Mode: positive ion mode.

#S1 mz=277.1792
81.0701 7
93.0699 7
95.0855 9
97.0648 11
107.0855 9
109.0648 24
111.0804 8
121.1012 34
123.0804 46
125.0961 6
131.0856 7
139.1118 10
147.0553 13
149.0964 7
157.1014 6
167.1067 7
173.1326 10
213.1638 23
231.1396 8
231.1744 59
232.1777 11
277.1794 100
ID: Composition C17H25O3+; not identified further. Observed at 3.3 min.
Chance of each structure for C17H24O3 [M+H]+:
13-Keto-8(14)-Podocarpen-18-oic acid, CC1(C(=O)O)CCCC2(C)C3CCC(=O)C=C3CCC12: 26%
other: 74%

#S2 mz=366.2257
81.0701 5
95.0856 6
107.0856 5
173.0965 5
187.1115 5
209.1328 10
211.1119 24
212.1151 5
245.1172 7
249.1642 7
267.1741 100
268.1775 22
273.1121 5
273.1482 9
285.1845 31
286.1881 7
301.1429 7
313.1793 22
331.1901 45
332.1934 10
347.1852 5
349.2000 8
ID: Ion C20H32NO5+, likely [M+NH4]+ of C20H28O5; structure open. Class: Prenol lipids. Observed at 3.3 min.

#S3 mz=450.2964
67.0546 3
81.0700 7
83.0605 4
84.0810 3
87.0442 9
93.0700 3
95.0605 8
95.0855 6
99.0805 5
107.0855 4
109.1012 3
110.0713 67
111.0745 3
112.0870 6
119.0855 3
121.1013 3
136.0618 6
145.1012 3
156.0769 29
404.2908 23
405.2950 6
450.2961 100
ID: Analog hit: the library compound | CC12CCC(O)CC1CCC1C2C(O)CC2(C)C1CCC2(O)C(CO)NC(Cc1cnc[nH]1)C(=O)O | [M+H]+ | delta -56.0262 | -C3H4O. (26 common, 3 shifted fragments) Likely C24H39N3O5, observed as [M+H]+. The scaffold is a hypothesis. Observed at 3.3 min.

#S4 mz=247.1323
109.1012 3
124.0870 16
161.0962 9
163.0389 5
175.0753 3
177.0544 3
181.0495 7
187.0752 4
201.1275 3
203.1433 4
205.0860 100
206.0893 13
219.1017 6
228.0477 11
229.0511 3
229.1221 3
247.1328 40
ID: Composition C15H19O3+; not identified further. Observed at 3.3 min.

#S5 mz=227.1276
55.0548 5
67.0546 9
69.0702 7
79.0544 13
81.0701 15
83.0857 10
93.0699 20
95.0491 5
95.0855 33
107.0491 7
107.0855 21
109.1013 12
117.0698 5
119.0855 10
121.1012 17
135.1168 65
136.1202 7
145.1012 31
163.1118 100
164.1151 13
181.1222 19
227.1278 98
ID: Ion C12H19O4+, likely [M+H]+ of C12H18O4; structure open. Observed at 3.3 min.

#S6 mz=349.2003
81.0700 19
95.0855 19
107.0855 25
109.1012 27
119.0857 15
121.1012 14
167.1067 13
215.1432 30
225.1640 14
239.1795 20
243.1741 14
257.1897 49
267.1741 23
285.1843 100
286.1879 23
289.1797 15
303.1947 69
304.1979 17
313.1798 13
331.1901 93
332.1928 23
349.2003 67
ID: Composition C20H29O5+; not identified further. Observed at 3.3 min.

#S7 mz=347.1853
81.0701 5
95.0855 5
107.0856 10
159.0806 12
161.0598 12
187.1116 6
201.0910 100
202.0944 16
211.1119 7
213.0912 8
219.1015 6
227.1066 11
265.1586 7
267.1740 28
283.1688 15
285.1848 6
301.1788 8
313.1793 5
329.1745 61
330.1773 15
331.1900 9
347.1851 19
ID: Composition C20H27O5+; not identified further. Observed at 3.4 min.

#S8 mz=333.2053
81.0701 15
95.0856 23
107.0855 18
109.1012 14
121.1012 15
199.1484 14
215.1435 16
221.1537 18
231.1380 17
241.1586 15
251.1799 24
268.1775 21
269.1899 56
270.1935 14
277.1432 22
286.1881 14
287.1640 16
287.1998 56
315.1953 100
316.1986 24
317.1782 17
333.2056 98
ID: Composition C20H29O4+; not identified further. Observed at 3.4 min.

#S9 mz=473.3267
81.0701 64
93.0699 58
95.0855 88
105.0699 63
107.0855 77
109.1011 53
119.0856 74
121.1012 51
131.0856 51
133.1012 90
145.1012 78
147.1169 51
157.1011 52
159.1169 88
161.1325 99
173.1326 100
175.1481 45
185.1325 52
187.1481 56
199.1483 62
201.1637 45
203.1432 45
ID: Level 3: related to the [M+H-H2O]+ ion of Asiatic Acid, CC1CCC2(C(=O)O)CCC3(C)C(=CCC4C5(C)CC(O)C(O)C(C)(CO)C5CCC43C)C2C1C, with +O -CH2 (+1.9793 Da). 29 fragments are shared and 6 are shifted. Ion formula C29H45O5+. The scaffold is a hypothesis. Observed at 3.4 min.

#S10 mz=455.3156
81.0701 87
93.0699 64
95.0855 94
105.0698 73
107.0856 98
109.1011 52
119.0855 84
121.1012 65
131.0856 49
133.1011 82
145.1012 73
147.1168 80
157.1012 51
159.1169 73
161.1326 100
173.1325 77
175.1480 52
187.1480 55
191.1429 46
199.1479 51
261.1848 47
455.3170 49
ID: Level 3: related to the [M+H-H2O]+ ion of Asiatic Acid, CC1CCC2(C(=O)O)CCC3(C)C(=CCC4C5(C)CC(O)C(O)C(C)(CO)C5CCC43C)C2C1C, with -CH4 (-16.0313 Da). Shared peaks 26, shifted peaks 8. Ion formula C29H43O4+. The link is tentative. Observed at 3.4 min.

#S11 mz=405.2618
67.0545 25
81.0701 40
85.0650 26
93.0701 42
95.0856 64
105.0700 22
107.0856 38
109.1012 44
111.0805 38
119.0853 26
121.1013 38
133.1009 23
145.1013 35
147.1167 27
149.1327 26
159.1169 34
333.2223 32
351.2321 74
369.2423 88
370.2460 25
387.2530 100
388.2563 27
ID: Ion C24H37O5+, likely [M+H]+ of C24H36O5; structure open. Class: Steroids and steroid derivatives. Observed at 3.5 min.
Chance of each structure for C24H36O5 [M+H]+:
6,7-diketolithocholic acid, CC(CCC(=O)O)C1CCC2C3C(=O)C(=O)C4CC(O)CCC4(C)C3CCC12C: 5%
3alpha,12alpha-Dihydroxy-6-oxo-5beta-chol-7-en-24-oic Acid, CC(CCC(=O)O)C1CCC2C3=CC(=O)C4CC(O)CCC4(C)C3CC(O)C21C: 4%
2beta,3beta-Dihydroxy-6-oxo-5alpha-chol-7-en-24-oic acid, CC(CCC(=O)O)C1CCC2C3=CC(=O)C4CC(O)C(O)CC4(C)C3CCC21C: 3%
other: 88%

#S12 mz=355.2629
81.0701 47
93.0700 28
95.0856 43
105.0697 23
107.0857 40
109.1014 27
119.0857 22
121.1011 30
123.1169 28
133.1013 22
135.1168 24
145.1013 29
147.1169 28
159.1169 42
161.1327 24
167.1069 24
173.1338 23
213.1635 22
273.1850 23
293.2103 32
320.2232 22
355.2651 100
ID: Composition C24H35O2+; not identified further. Class: Steroids and steroid derivatives. Observed at 3.5 min.

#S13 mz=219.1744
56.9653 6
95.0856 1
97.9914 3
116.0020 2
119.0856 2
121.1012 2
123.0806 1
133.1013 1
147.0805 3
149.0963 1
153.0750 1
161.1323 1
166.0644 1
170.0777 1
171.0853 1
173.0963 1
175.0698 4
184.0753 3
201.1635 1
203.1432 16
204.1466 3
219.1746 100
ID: Composition C15H23O+; not identified further. Observed at 3.5 min.

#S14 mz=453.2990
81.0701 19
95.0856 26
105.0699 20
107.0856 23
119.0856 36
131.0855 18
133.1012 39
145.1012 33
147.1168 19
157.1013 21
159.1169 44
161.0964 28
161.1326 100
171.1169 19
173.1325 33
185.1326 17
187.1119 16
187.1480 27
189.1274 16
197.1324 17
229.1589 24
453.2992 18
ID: Composition C29H41O4+; not identified further. Observed at 3.6 min.

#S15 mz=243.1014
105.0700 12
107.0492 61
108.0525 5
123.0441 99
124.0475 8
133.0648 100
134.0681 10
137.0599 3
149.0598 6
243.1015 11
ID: C15H14O3, seen as [M+H]+. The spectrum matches Equol, Oc1ccc(C2COc3cc(O)ccc3C2)cc1 (MSI level 2). Observed at 3.6 min.

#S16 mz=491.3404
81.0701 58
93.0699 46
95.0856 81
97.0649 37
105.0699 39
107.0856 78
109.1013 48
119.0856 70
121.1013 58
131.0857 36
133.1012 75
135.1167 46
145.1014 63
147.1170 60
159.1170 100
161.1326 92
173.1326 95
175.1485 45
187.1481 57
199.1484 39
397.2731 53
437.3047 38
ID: Composition C29H47O6+; not identified further. Observed at 3.6 min.

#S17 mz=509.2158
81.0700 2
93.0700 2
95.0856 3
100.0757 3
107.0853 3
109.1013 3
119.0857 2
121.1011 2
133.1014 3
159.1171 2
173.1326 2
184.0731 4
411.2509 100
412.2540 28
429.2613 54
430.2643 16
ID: Ion C24H38NaO8S+, likely [M+Na]+ of C24H38O8S; structure open. Observed at 3.6 min.
Chance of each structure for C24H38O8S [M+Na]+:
CC(CCC(=O)O)C1CCC2C3C(O)CC4CC(OS(=O)(=O)O)CCC4(C)C3CC(=O)C12C (in silico): 13%
CC(CCC(=O)O)C1CCC2C3C(OS(=O)(=O)O)CC4CC(=O)CCC4(C)C3CC(O)C12C: 13%
CC(CCC(=O)O)C1CCC2C3C(=O)CC4CC(O)CCC4(C)C3CC(OS(=O)(=O)O)C12C (in silico): 3%
other: 71%

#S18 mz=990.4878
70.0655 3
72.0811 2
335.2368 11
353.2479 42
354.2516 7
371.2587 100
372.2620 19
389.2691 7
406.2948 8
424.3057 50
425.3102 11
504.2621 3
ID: Composition C48H80NO16S2+; not identified further. This ion alone may not settle the call. Observed at 3.6 min.

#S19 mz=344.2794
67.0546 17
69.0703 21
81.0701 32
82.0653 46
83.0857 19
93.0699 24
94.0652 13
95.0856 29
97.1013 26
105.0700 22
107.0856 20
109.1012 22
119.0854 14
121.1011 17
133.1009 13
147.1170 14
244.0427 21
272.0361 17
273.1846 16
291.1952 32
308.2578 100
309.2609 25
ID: Composition C19H38NO4+; not identified further. Observed at 3.7 min.

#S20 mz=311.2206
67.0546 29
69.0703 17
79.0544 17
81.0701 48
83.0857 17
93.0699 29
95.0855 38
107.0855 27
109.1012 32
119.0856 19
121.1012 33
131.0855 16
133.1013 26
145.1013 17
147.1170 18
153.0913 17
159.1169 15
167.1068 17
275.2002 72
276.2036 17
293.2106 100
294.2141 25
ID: Composition C18H31O4+; not identified further. Observed at 3.7 min.

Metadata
Sample origin: Mus musculus
MS platform: Q Exactive
Study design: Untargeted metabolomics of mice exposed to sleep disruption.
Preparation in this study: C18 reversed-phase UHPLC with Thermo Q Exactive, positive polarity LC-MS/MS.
Sample: strain: C57BL/6N; method: C18 reversed-phase UHPLC, positive mode, Q Exactive; treatment: sleep disruption (group not specified)
Dataset: ONR MouseStudy
